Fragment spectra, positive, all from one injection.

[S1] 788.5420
strong (>30%): 603.533 [C39H71O4+ (loss of C3H8NO6P)]
medium (5-30%): 184.073 185.077 186.078 341.305 [C21H41O3+]
weak (<5%): 67.059
PS 36:2, C42H78NO10P, [M+H]+; phosphatidylserine by its class-specific fragments.

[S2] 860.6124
strong (>30%): 184.072 [C5H15NO4P+]
medium (5-30%): 67.041 100.045 285.718 331.861 596.919 619.211 620.036 652.927
phosphatidylcholine; PC 42:7; C50H86NO8P; [M+H]+. Only the total of carbons and double bonds is known.

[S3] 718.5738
strong (>30%): 184.073 [C5H15NO4P+]
medium (5-30%): 718.571 [precursor]
Ion C40H81NO7P+, likely [M+H]+ of C40H80NO7P; structure open.

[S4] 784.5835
strong (>30%): 184.073 [C5H15NO4P+]
medium (5-30%): 784.583 [precursor]
Ion C44H83NO8P+, likely [M+H]+ of C44H82NO8P; structure open.

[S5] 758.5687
strong (>30%): 184.073 [C5H15NO4P+]
medium (5-30%): 758.567 [precursor]
Ion C42H81NO8P+, likely [M+H]+ of C42H80NO8P; structure open.

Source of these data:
Sample origin: Homo sapiens
Acquired on: Thermo Q Exactive Orbitrap
This injection: strain: CWR22res; material: prostate cancer cells; genotype: empty vector control; extract: butanol-methanol 1:1; chromatography: Reversed phase; Acquity CSH C18 (100 x 2.1mm, 1.7um); condition: CWR22res_EV
Dataset: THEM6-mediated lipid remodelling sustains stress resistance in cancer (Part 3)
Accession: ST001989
